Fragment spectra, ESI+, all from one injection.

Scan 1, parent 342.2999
mass=67.056, height=55
mass=81.071, height=100 = C6H9+
mass=91.055, height=36 = C7H7+
mass=95.086, height=50 = C7H11+
mass=109.099, height=33
mass=121.098, height=33
mass=131.085, height=39 = C10H11+
mass=280.236, height=73
mass=297.264, height=46
mass=307.260, height=96
Assignment: The ion is C20H40NO3+. RT = 6.9 min

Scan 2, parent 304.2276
mass=91.054, height=100 = C7H7+
mass=105.069, height=19 = C8H9+
mass=111.080, height=19 = C7H11O+
mass=121.065, height=15 = C8H9O+
mass=143.085, height=16 = C11H11+
mass=177.126, height=12 = C12H17O+
mass=212.229, height=13
mass=212.240, height=47
mass=220.134, height=14 = C13H18NO2+ (loss of C6H12)
mass=259.206, height=15 = C18H27O+ (loss of CH3NO)
Assignment: The ion is C19H30NO2+. RT = 7.4 min

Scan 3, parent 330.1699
mass=88.076, height=30
mass=105.070, height=77 = C8H9+
mass=107.048, height=59 = C7H7O+
mass=115.056, height=26
mass=121.064, height=26 = C8H9O+
mass=133.065, height=100 = C9H9O+
mass=159.079, height=28 = C11H11O+
mass=163.077, height=70
mass=189.090, height=26 = C12H13O2+
mass=312.326, height=39
Assignment: The ion is C19H24NO4+. Likely class: Benzene and substituted derivatives. RT = 7.4 min

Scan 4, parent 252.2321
mass=55.056, height=44
mass=67.055, height=62 = C5H7+
mass=69.071, height=55 = C5H9+
mass=81.071, height=100 = C6H9+
mass=83.086, height=30 = C6H11+
mass=91.055, height=48 = C7H7+
mass=95.085, height=97 = C7H11+
mass=109.101, height=39 = C8H13+
mass=217.192, height=39
mass=235.205, height=33 = C16H27O+ (loss of NH3)
Assignment: The ion is C16H30NO+. Likely class: Fatty Acyls. RT = 7.7 min

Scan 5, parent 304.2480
mass=58.070, height=6
mass=69.071, height=55 = C5H9+
mass=83.087, height=7 = C6H11+
mass=91.056, height=27
mass=94.065, height=7
mass=111.117, height=100 = C8H15+
mass=199.167, height=14
mass=212.235, height=22
mass=220.169, height=26 = C14H22NO+ (loss of C2H12O3)
mass=262.219, height=12
Assignment: The ion is C16H34NO4+. RT = 7.6 min

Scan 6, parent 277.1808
mass=105.071, height=16 = C8H9+
mass=131.083, height=15
mass=137.060, height=22 = C8H9O2+
mass=159.079, height=27 = C11H11O+
mass=159.117, height=30 = C12H15+
mass=161.099, height=35
mass=179.107, height=42 = C11H15O2+ (loss of C6H10O)
mass=221.116, height=81 = C13H17O3+ (loss of C4H8)
mass=235.169, height=100 = C15H23O2+ (loss of C2H2O)
mass=277.182, height=54 = precursor
Assignment: C17H25O3+; most likely C17H24O3 as [M+H]+. No structure assigned. RT = 6.8 min

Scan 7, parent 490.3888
mass=177.163, height=18 = C13H21+
mass=189.162, height=27
mass=203.177, height=43
mass=409.349, height=100 = C29H45O+ (loss of CH7NO3)
mass=427.348, height=25
mass=437.330, height=21
mass=454.357, height=11
mass=455.357, height=11
mass=472.295, height=22
mass=473.365, height=21 = C30H49O4+ (loss of NH3)
Assignment: The ion is C30H52NO4+. Likely class: Prenol lipids. RT = 7.5 min

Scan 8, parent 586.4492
mass=89.060, height=43 = C4H9O2+
mass=113.134, height=8 = C8H17+
mass=133.085, height=41 = C6H13O3+
mass=163.077, height=8
mass=177.112, height=10 = C8H17O4+
mass=205.087, height=7 = C12H13O3+
mass=287.254, height=15
mass=550.447, height=11
mass=569.421, height=70 = C29H61O10+ (loss of NH3)
mass=586.451, height=100 = precursor
Assignment: C29H64NO10+; most likely C29H60O10 as [M+NH4]+. No structure assigned. Likely class: Organooxygen compounds. RT = 7.6 min.
Possible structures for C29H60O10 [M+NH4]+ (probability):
CCCCCCCCCCCOCCOCCOCCOCCOCCOCCOCCOCCOCCO 0.49
not listed 0.51

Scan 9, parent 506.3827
mass=175.152, height=33
mass=189.164, height=19 = C14H21+
mass=201.164, height=23 = C15H21+
mass=205.161, height=24
mass=389.332, height=19
mass=407.337, height=25
mass=425.332, height=28
mass=435.326, height=23 = C30H43O2+ (loss of H9NO3)
mass=443.355, height=100 = C29H47O3+ (loss of CH5NO2)
mass=471.347, height=26 = C30H47O4+ (loss of H2O + NH3)
Assignment: The ion is C30H52NO5+. RT = 7.3 min

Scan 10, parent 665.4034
mass=177.055, height=75 = C10H9O3+
mass=195.067, height=20
mass=201.162, height=33 = C15H21+
mass=215.182, height=22
mass=259.167, height=19 = C17H23O2+
mass=407.332, height=62 = C29H43O+
mass=409.310, height=39 = C28H41O2+
mass=435.330, height=100 = C23H47O7+
mass=453.330, height=54
mass=471.349, height=16 = C30H47O4+
Assignment: C40H57O8+; most likely C40H56O8 as [M+H]+. No structure assigned. RT = 7.0 min.
Possible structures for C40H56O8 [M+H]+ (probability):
3-O-trans-Feruloyleuscaphic acid, COc1cc(C=CC(=O)OC2C(O)CC3(C)C(CCC4(C)C3CC=C3C5C(C(=O)O)(CCC(C)C5(C)O)CCC34C)C2(C)C)ccc1O 0.08
COc1cc(C=CC(=O)OCC2(C)C(O)CCC3(C)C2CCC2(C)C3CC=C3C4C(C(=O)O)(CCC(C)C4(C)O)CCC32C)ccc1O 0.04
not listed 0.88

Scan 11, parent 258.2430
mass=41.042, height=6
mass=43.057, height=6
mass=44.053, height=9
mass=57.072, height=16
mass=72.045, height=16 = C3H6NO+
mass=212.235, height=16
mass=212.250, height=7
mass=230.247, height=100 = C14H32NO+ (loss of CO)
mass=240.230, height=36 = C15H30NO+ (loss of H2O)
mass=258.239, height=41
Assignment: C15H32NO2+; most likely C15H31NO2 as [M+H]+. No structure assigned. Likely class: Carboxylic acids and derivatives. RT = 7.5 min.
Possible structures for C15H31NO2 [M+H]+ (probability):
CCCCCCCCCCCCN(C=O)CCO (in silico) 0.20
not listed 0.80

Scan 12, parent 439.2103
mass=121.065, height=26 = C8H9O+
mass=151.039, height=21 = C8H7O3+
mass=151.075, height=76 = C9H11O2+
mass=177.055, height=23 = C10H9O3+
mass=203.105, height=32 = C13H15O2+
mass=205.123, height=24 = C13H17O2+
mass=219.064, height=41 = C12H11O4+
mass=233.082, height=88 = C13H13O4+
mass=383.150, height=100 = C22H23O6+ (loss of C4H8)
mass=439.212, height=23 = precursor
Assignment: C26H31O6+; most likely C26H30O6 as [M+H]+. No structure assigned. RT = 7.4 min

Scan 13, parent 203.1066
mass=91.053, height=26 = C7H7+
mass=105.068, height=80
mass=115.053, height=33 = C9H7+ (loss of C4H8O2)
mass=117.067, height=32
mass=121.064, height=60 = C8H9O+ (loss of C5H6O)
mass=131.048, height=62
mass=133.100, height=34 = C10H13+ (loss of C3H2O2)
mass=145.066, height=70 = C10H9O+ (loss of C3H6O)
mass=146.072, height=86
mass=161.095, height=100 = C11H13O+ (loss of C2H2O)
Assignment: The ion is C13H15O2+. RT = 6.8 min

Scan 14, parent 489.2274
mass=77.043, height=15
mass=105.069, height=100 = C8H9+
mass=119.049, height=13 = C8H7O+
mass=163.148, height=12 = C12H19+
mass=175.109, height=12
mass=201.168, height=13
mass=249.110, height=35 = C14H17O4+
mass=454.336, height=10
mass=472.358, height=10
mass=489.221, height=21 = precursor
Assignment: The ion is C30H33O6+. This ion alone may not settle the call. RT = 7.5 min

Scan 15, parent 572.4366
mass=89.060, height=27 = C4H9O2+
mass=133.085, height=20 = C6H13O3+
mass=167.118, height=5
mass=177.112, height=11 = C8H17O4+
mass=229.218, height=9 = C14H29O2+
mass=273.240, height=6 = C16H33O3+
mass=318.239, height=7
mass=421.281, height=6
mass=555.405, height=46 = C28H59O10+ (loss of NH3)
mass=572.435, height=100 = precursor
Assignment: C28H62NO10+; most likely C28H58O10 as [M+NH4]+. No structure assigned. RT = 7.1 min.
Possible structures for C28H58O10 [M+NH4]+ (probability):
CCCCCCCCCCOCCOCCOCCOCCOCCOCCOCCOCCOCCO 0.48
CC(C)CCCCCCCOCCOCCOCCOCCOCCOCCOCCOCCOCCO 0.04
not listed 0.48

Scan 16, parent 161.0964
mass=77.040, height=100 = C6H5+ (loss of C5H8O)
mass=91.054, height=64 = C7H7+ (loss of C4H6O)
mass=103.053, height=79 = C8H7+ (loss of C3H6O)
mass=105.069, height=100 = C8H9+ (loss of C3H4O)
mass=115.053, height=43 = C9H7+ (loss of C2H6O)
mass=121.064, height=83 = C8H9O+ (loss of C3H4)
mass=131.049, height=94 = C9H7O+ (loss of C2H6)
mass=145.067, height=68
mass=146.070, height=60
mass=161.096, height=77 = precursor
Assignment: The ion is C11H13O+. RT = 6.8 min

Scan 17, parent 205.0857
mass=55.055, height=3
mass=57.072, height=12
mass=65.040, height=29
mass=79.054, height=3
mass=81.066, height=3
mass=84.961, height=3
mass=93.034, height=19 = C6H5O+
mass=93.069, height=4 = C7H9+
mass=121.028, height=32 = C7H5O2+ (loss of C5H8O)
mass=149.023, height=100 = C8H5O3+ (loss of C4H8)
Assignment: The ion is C12H13O3+. RT = 7.1 min

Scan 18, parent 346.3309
mass=43.022, height=1
mass=57.069, height=5 = C4H9+
mass=74.059, height=4 = C3H8NO+
mass=85.102, height=2 = C6H13+
mass=88.077, height=17 = C4H10NO+
mass=118.088, height=5
mass=298.308, height=47 = C19H40NO+ (loss of CH4O2)
mass=328.327, height=8
mass=346.332, height=100 = precursor
Assignment: The ion is C20H44NO3+. Likely class: Organonitrogen compounds. RT = 7.4 min.
Possible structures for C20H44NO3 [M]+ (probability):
CCCCCCCCCCCCCCCC[N+](O)(CCO)CCO (in silico) 0.18
not listed 0.82

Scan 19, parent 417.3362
mass=105.070, height=13 = C8H9+
mass=107.086, height=7 = C8H11+
mass=145.098, height=8
mass=147.116, height=9 = C11H15+
mass=159.118, height=8
mass=161.129, height=46
mass=163.111, height=9 = C11H15O+
mass=199.139, height=7
mass=255.208, height=37
mass=273.219, height=100 = C19H29O+
Assignment: The ion is C27H45O3+. May be an in-source fragment. RT = 7.7 min

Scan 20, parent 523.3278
mass=89.039, height=2
mass=107.086, height=2
mass=128.142, height=2
mass=135.118, height=3
mass=145.028, height=12 = C9H5O2+
mass=154.122, height=1
mass=177.055, height=100 = C10H9O3+
mass=181.126, height=3
mass=184.075, height=1
mass=505.311, height=26
Assignment: The ion is C29H47O8+. RT = 7.6 min.
Possible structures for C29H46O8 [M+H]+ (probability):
COc1cc(C=CC(=O)OCCCCCCCCCCCCCCCC(=O)OC(CO)CO)ccc1O 0.15
COc1cc(C=CC(=O)OCCCCCCCCCCCCCCCC(=O)OCC(O)CO)ccc1O (in silico) 0.06
not listed 0.79

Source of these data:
Source given for the study: unidentified soil organisms
Acquired on: TripleTOF 5600
This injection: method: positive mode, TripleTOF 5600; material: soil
Study: Nitrogen deposition soil samples
